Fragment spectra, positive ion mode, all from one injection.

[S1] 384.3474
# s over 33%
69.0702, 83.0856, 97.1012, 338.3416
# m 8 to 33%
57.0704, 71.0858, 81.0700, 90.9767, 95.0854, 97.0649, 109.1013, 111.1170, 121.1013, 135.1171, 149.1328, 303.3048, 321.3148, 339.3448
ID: C23H46NO3+; most likely C23H45NO3 as [M+H]+. No structure assigned. Retention time: 420 s.
Fragment ions: 57.0704: C4H9+; 69.0702: C5H9+; 71.0858: C5H11+; 81.0700: C6H9+; 83.0856: C6H11+; 95.0854: C7H11+; 97.0649: C6H9O+; 97.1012: C7H13+; 109.1013: C8H13+; 111.1170: C8H15+; 121.1013: C9H13+; 135.1171: C10H15+; 149.1328: C11H17+; 303.3048: C22H39+ (CH7NO3 lost); 321.3148: C22H41O+ (CH5NO2 lost); 338.3416: C22H44NO+ (CH2O2 lost)

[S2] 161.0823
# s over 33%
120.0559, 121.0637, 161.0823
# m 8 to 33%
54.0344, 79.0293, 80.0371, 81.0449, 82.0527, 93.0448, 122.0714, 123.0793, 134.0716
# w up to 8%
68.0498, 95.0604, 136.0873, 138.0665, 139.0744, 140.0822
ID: Composition C8H9N4+; not identified further. Retention time: 484 s.
Fragment ions: 54.0344: C3H4N+; 68.0498: C4H6N+ (C4H3N3 lost); 79.0293: C4H3N2+ (C4H6N2 lost); 80.0371: C4H4N2+•; 81.0449: C4H5N2+ (C4H4N2 lost); 93.0448: C5H5N2+ (C3H4N2 lost); 95.0604: C5H7N2+ (C3H2N2 lost); 120.0559: C6H6N3+ (C2H3N lost); 121.0637: C6H7N3+•; 122.0714: C6H8N3+ (C2HN lost); 134.0716: C7H8N3+ (HCN lost); 161.0823: precursor

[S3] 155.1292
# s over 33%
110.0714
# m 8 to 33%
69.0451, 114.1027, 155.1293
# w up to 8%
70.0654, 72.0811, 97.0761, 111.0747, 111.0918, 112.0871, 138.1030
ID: Composition C7H15N4+; not identified further. Retention time: 437 s.
Fragment ions: 69.0451: C3H5N2+ (C4H10N2 lost); 72.0811: C4H10N+ (C3H5N3 lost); 97.0761: C5H9N2+ (C2H6N2 lost); 110.0714: C5H8N3+ (C2H7N lost); 111.0918: C6H11N2+ (CH4N2 lost); 112.0871: C5H10N3+ (C2H5N lost); 114.1027: C5H12N3+ (C2H3N lost); 155.1293: precursor

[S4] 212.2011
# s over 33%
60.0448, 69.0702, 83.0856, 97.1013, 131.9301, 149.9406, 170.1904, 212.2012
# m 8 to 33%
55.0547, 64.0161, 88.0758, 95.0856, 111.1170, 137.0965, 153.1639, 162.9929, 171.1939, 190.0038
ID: Composition C13H26NO+; not identified further. Retention time: 498 s.
Fragment ions: 55.0547: C4H7+; 60.0448: C2H6NO+; 69.0702: C5H9+; 83.0856: C6H11+; 88.0758: C4H10NO+; 95.0856: C7H11+; 97.1013: C7H13+; 111.1170: C8H15+; 153.1639: C11H21+ (C2H5NO lost); 170.1904: C11H24N+ (C2H2O lost); 212.2012: precursor

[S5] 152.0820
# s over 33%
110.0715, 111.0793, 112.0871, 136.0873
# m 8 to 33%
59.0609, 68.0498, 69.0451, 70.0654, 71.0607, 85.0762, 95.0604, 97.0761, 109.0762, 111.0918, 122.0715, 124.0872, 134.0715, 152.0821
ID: Composition C7H10N3O+; not identified further. Retention time: 461 s.
Fragment ions: 59.0609: C2H7N2+ (C5H3NO lost); 68.0498: C4H6N+ (C3H4N2O lost); 69.0451: C3H5N2+ (C4H5NO lost); 70.0654: C4H8N+ (C3H2N2O lost); 71.0607: C3H7N2+ (C4H3NO lost); 85.0762: C4H9N2+ (C3HNO lost); 95.0604: C5H7N2+ (C2H3NO lost); 97.0761: C5H9N2+ (C2HNO lost); 109.0762: C6H9N2+ (HNCO lost); 110.0715: C5H8N3+ (C2H2O lost); 122.0715: C6H8N3+ (CH2O lost); 124.0872: C6H10N3+ (CO lost); 134.0715: C7H8N3+ (H2O lost); 152.0821: precursor

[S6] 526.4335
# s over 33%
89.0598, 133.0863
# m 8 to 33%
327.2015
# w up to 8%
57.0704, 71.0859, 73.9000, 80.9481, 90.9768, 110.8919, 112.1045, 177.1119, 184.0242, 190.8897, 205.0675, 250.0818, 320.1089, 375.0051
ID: C27H60NO8+; most likely C27H56O8 as [M+NH4]+. No structure assigned. Likely class: Organooxygen compounds. Retention time: 375 s.
Fragment ions: 57.0704: C4H9+; 327.2015: C14H31O8+
Structure candidates for C27H56O8 [M+NH4]+, most likely first: CCCCCCCCCCCCCOCCOCCOCCOCCOCCOCCOCCO 0.19; CCCCCCCCCCCC(C)OCCOCCOCCOCCOCCOCCOCCO (in silico) 0.10; not listed 0.71

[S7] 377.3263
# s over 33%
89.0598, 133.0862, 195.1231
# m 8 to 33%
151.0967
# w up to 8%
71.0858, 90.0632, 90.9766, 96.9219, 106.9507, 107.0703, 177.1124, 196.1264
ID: C21H45O5+; most likely C21H44O5 as [M+H]+. No structure assigned. Likely class: Organooxygen compounds. Retention time: 381 s.
Fragment ions: 107.0703: C4H11O3+; 151.0967: C6H15O4+; 195.1231: C8H19O5+
Structure candidates for C21H44O5 [M+H]+, most likely first: 2-[2-[2-(2-tridecoxyethoxy)ethoxy]ethoxy]ethanol, CCCCCCCCCCCCCOCCOCCOCCOCCO 0.46; 2-[2-[2-[2-(11-methyldodecoxy)ethoxy]ethoxy]ethoxy]ethanol, CC(C)CCCCCCCCCCOCCOCCOCCOCCO 0.03; not listed 0.51

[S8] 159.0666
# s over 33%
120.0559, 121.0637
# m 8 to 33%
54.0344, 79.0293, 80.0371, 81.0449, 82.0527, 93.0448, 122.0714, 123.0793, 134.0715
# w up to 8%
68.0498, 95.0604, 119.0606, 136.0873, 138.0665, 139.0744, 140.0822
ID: The ion is best explained as C8H7N4+. Retention time: 463 s.
Fragment ions: 54.0344: C3H4N+; 79.0293: C4H3N2+ (C4H4N2 lost); 80.0371: C4H4N2+•; 81.0449: C4H5N2+ (C4H2N2 lost); 93.0448: C5H5N2+ (C3H2N2 lost); 120.0559: C6H6N3+ (C2HN lost)

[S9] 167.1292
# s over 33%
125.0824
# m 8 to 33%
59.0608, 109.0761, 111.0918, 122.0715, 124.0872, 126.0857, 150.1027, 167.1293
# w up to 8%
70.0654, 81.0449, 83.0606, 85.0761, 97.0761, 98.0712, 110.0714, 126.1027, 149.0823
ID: Composition C8H15N4+; not identified further. Retention time: 447 s.
Fragment ions: 59.0608: C2H7N2+; 81.0449: C4H5N2+ (C4H10N2 lost); 85.0761: C4H9N2+ (C4H6N2 lost); 97.0761: C5H9N2+ (C3H6N2 lost); 98.0712: C4H8N3+ (C4H7N lost); 109.0761: C6H9N2+ (C2H6N2 lost); 111.0918: C6H11N2+ (C2H4N2 lost); 122.0715: C6H8N3+ (C2H7N lost); 124.0872: C6H10N3+ (C2H5N lost); 125.0824: C5H9N4+ (C3H6 lost); 126.1027: C6H12N3+ (C2H3N lost); 150.1027: C8H12N3+ (NH3 lost); 167.1293: precursor

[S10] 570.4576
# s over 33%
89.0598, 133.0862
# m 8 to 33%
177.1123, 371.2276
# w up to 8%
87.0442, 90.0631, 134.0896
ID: C29H64NO9+; most likely C29H60O9 as [M+NH4]+. No structure assigned. Likely class: Organooxygen compounds. Retention time: 374 s.
Fragment ions: 87.0442: C4H7O2+; 89.0598: C4H9O2+; 133.0862: C6H13O3+; 177.1123: C8H17O4+; 371.2276: C16H35O9+
Structure candidates for C29H60O9 [M+NH4]+, most likely first: CCCCCCCCCCCC(C)OCCOCCOCCOCCOCCOCCOCCOCCO 0.26; CCCCCCCCCCCCCOCCOCCOCCOCCOCCOCCOCCOCCO 0.14; CCCCCCCCCCC(CC)OCCOCCOCCOCCOCCOCCOCCOCCO (in silico) 0.04; CCCCCCC(CCCCCC)OCCOCCOCCOCCOCCOCCOCCOCCO (in silico) 0.03; not listed 0.53

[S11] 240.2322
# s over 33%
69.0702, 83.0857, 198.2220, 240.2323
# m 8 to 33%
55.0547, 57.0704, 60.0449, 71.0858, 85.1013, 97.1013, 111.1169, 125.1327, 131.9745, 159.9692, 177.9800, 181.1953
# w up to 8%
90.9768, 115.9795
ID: Composition C15H30NO+; not identified further. Retention time: 498 s.
Fragment ions: 55.0547: C4H7+; 57.0704: C4H9+; 60.0449: C2H6NO+; 69.0702: C5H9+; 71.0858: C5H11+; 83.0857: C6H11+; 85.1013: C6H13+; 97.1013: C7H13+; 111.1169: C8H15+; 125.1327: C9H17+; 181.1953: C13H25+ (C2H5NO lost); 198.2220: C13H28N+ (C2H2O lost); 240.2323: precursor

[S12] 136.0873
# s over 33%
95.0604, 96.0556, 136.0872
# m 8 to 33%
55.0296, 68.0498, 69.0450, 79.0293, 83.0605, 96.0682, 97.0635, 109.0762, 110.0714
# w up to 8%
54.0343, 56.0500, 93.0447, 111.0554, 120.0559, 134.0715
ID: Composition C7H10N3+; not identified further. Retention time: 433 s.
Fragment ions: 54.0343: C3H4N+ (C4H6N2 lost); 55.0296: C2H3N2+ (C5H7N lost); 56.0500: C3H6N+ (C4H4N2 lost); 68.0498: C4H6N+ (C3H4N2 lost); 69.0450: C3H5N2+ (C4H5N lost); 79.0293: C4H3N2+ (C3H7N lost); 83.0605: C4H7N2+ (C3H3N lost); 93.0447: C5H5N2+ (C2H5N lost); 95.0604: C5H7N2+ (C2H3N lost); 96.0556: C4H6N3+ (C3H4 lost); 109.0762: C6H9N2+ (HCN lost); 110.0714: C5H8N3+ (C2H2 lost); 120.0559: C6H6N3+ (CH4 lost); 136.0872: precursor

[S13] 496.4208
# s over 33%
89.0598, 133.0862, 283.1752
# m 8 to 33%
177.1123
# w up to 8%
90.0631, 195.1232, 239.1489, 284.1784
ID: C26H58NO7+; most likely C26H54O7 as [M+NH4]+. No structure assigned. Likely class: Organooxygen compounds. Retention time: 397 s.
Fragment ions: 283.1752: C12H27O7+
Structure candidates for C26H54O7 [M+NH4]+, most likely first: 3,6,9,12,15,18-Hexaoxadotriacontan-1-ol, CCCCCCCCCCCCCCOCCOCCOCCOCCOCCOCCO 0.30; CCCCCCCCCCCCC(C)OCCOCCOCCOCCOCCOCCO (in silico) 0.07; not listed 0.63

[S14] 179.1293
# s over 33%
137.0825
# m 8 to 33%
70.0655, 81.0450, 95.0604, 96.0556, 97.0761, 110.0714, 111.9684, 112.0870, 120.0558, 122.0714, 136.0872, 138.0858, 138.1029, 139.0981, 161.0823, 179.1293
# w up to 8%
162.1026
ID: Composition C9H15N4+; not identified further. Retention time: 490 s.
Fragment ions: 70.0655: C4H8N+; 81.0450: C4H5N2+ (C5H10N2 lost); 95.0604: C5H7N2+ (C4H8N2 lost); 96.0556: C4H6N3+ (C5H9N lost); 97.0761: C5H9N2+ (C4H6N2 lost); 110.0714: C5H8N3+ (C4H7N lost); 112.0870: C5H10N3+ (C4H5N lost); 120.0558: C6H6N3+ (C3H9N lost); 122.0714: C6H8N3+ (C3H7N lost); 136.0872: C7H10N3+ (C2H5N lost); 137.0825: C6H9N4+ (C3H6 lost); 138.1029: C7H12N3+ (C2H3N lost); 139.0981: C6H11N4+ (C3H4 lost); 162.1026: C9H12N3+ (NH3 lost); 179.1293: precursor

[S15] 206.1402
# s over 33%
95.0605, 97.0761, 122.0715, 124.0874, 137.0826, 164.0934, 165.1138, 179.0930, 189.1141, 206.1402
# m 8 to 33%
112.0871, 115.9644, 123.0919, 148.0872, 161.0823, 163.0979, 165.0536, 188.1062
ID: Best ion formula, uncertain: C10H16N5+. Retention time: 482 s.
Fragment ions: 95.0605: C5H7N2+; 97.0761: C5H9N2+; 112.0871: C5H10N3+ (C5H6N2 lost); 122.0715: C6H8N3+ (C4H8N2 lost); 123.0919: C7H11N2+ (C3H5N3 lost); 124.0874: C6H10N3+ (C4H6N2 lost); 137.0826: C6H9N4+ (C4H7N lost); 148.0872: C8H10N3+ (C2H6N2 lost); 161.0823: C8H9N4+ (C2H7N lost); 163.0979: C8H11N4+ (C2H5N lost); 164.0934: C7H10N5+ (C3H6 lost); 165.1138: C8H13N4+ (C2H3N lost); 188.1062: C10H12N4+•; 189.1141: C10H13N4+ (NH3 lost); 206.1402: precursor

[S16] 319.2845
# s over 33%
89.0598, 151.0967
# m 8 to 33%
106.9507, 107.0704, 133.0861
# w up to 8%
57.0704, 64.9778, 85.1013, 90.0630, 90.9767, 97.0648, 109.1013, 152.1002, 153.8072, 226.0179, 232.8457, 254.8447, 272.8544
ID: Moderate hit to Triethylene Glycol Monododecyl Ether, CCCCCCCCCCCCOCCOCCOCCO; C18H38O4 as [M+H]+. The formula is firmer than the structure. Chain isomers are possible. Retention time: 362 s.
Fragment ions: 57.0704: C4H9+; 85.1013: C6H13+; 107.0704: C4H11O3+; 151.0967: C6H15O4+

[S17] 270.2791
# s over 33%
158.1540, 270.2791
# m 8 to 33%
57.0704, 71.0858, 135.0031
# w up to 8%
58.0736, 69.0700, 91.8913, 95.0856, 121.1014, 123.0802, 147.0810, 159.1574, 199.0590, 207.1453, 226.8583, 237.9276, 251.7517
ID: C17H36NO+; most likely C17H35NO as [M+H]+. No structure assigned. Retention time: 401 s.
Fragment ions: 57.0704: C4H9+; 69.0700: C5H9+; 71.0858: C5H11+; 95.0856: C7H11+; 121.1014: C9H13+; 158.1540: C9H20NO+; 270.2791: precursor
Structure candidates for C17H35NO [M+H]+, most likely first: N,N-bis(2-ethylhexyl)formamide, CCCCC(CC)CN(C=O)CC(CC)CCCC 0.24; N-octylnonanamide, CCCCCCCCNC(=O)CCCCCCCC 0.06; N,N-dioctylformamide, CCCCCCCCN(C=O)CCCCCCCC 0.04; not listed 0.66

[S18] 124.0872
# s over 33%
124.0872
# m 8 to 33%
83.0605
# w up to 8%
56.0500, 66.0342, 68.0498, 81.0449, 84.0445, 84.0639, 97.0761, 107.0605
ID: Composition C6H10N3+; not identified further. Retention time: 426 s.
Fragment ions: 56.0500: C3H6N+ (C3H4N2 lost); 66.0342: C4H4N+ (C2H6N2 lost); 81.0449: C4H5N2+ (C2H5N lost); 83.0605: C4H7N2+ (C2H3N lost); 107.0605: C6H7N2+ (NH3 lost); 124.0872: precursor

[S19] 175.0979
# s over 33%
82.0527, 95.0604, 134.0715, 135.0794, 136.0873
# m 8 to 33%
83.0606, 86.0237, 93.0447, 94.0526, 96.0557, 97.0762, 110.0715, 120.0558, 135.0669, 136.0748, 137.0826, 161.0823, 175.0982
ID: Composition C9H11N4+; not identified further. Retention time: 444 s.
Fragment ions: 83.0606: C4H7N2+ (C5H4N2 lost); 93.0447: C5H5N2+ (C4H6N2 lost); 94.0526: C5H6N2+•; 95.0604: C5H7N2+ (C4H4N2 lost); 96.0557: C4H6N3+ (C5H5N lost); 97.0762: C5H9N2+ (C4H2N2 lost); 110.0715: C5H8N3+ (C4H3N lost); 120.0558: C6H6N3+ (C3H5N lost); 134.0715: C7H8N3+ (C2H3N lost); 135.0669: C6H7N4+ (C3H4 lost); 135.0794: C7H9N3+•; 136.0873: C7H10N3+ (C2HN lost); 137.0826: C6H9N4+ (C3H2 lost); 161.0823: C8H9N4+ (CH2 lost); 175.0982: precursor

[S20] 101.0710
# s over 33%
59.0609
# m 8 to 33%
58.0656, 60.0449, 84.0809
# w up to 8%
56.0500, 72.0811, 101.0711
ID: C4H9N2O+; most likely C4H8N2O as [M+H]+. No structure assigned. Retention time: 469 s.
Fragment ions: 56.0500: C3H6N+ (CH3NO lost); 58.0656: C3H8N+ (HNCO lost); 59.0609: C2H7N2+ (C2H2O lost); 60.0449: C2H6NO+ (C2H3N lost); 101.0711: precursor

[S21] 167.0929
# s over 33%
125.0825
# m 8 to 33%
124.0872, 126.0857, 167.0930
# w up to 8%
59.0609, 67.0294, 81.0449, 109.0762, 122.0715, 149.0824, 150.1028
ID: Composition C7H11N4O+; not identified further. Likely class: Organonitrogen compounds. Retention time: 456 s.
Fragment ions: 59.0609: C2H7N2+; 109.0762: C6H9N2+ (CH2N2O lost); 122.0715: C6H8N3+ (CH3NO lost); 124.0872: C6H10N3+ (HNCO lost); 125.0825: C5H9N4+ (C2H2O lost); 149.0824: C7H9N4+ (H2O lost); 167.0930: precursor

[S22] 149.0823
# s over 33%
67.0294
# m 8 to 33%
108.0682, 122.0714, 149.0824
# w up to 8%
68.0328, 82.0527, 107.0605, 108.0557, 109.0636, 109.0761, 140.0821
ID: Composition C7H9N4+; not identified further. Retention time: 448 s.
Fragment ions: 67.0294: C3H3N2+ (C4H6N2 lost); 107.0605: C6H7N2+ (CH2N2 lost); 108.0557: C5H6N3+ (C2H3N lost); 109.0761: C6H9N2+ (CN2 lost); 122.0714: C6H8N3+ (HCN lost); 149.0824: precursor

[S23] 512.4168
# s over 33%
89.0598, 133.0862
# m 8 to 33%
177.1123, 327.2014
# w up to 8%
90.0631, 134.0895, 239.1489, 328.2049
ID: C26H58NO8+; most likely C26H54O8 as [M+NH4]+. No structure assigned. Likely class: Organooxygen compounds. Retention time: 357 s.
Fragment ions: 89.0598: C4H9O2+; 133.0862: C6H13O3+; 177.1123: C8H17O4+; 327.2014: C14H31O8+
Structure candidates for C26H54O8 [M+NH4]+, most likely first: Dodecylheptaglycol, CCCCCCCCCCCCOCCOCCOCCOCCOCCOCCOCCO 0.30; CCCCCCCCCCC(C)OCCOCCOCCOCCOCCOCCOCCO (in silico) 0.05; not listed 0.65

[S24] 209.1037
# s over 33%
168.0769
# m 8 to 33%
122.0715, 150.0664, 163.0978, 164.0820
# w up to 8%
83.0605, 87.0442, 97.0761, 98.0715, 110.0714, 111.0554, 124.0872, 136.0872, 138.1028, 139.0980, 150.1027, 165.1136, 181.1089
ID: Best ion formula, uncertain: C9H13N4O2+. Retention time: 462 s.
Fragment ions: 83.0605: C4H7N2+; 87.0442: C4H7O2+; 97.0761: C5H9N2+; 98.0715: C4H8N3+; 110.0714: C5H8N3+ (C4H5NO2 lost); 111.0554: C5H7N2O+ (C4H6N2O lost); 122.0715: C6H8N3+ (C3H5NO2 lost); 124.0872: C6H10N3+ (C3H3NO2 lost); 136.0872: C7H10N3+ (C2H3NO2 lost); 138.1028: C7H12N3+ (C2HNO2 lost); 139.0980: C6H11N4+ (C3H2O2 lost); 150.0664: C7H8N3O+ (C2H5NO lost); 150.1027: C8H12N3+ (CHNO2 lost); 163.0978: C8H11N4+ (CH2O2 lost); 164.0820: C8H10N3O+ (CH3NO lost); 165.1136: C8H13N4+ (CO2 lost); 168.0769: C7H10N3O2+ (C2H3N lost); 181.1089: C8H13N4O+ (CO lost)

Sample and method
Mass spectrometer: Q Exactive
Study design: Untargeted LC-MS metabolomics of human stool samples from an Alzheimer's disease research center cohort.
Run type: pooled QC
Data set: U19 Stanford ADRC Samples
Tags: metabolomics, stool samples
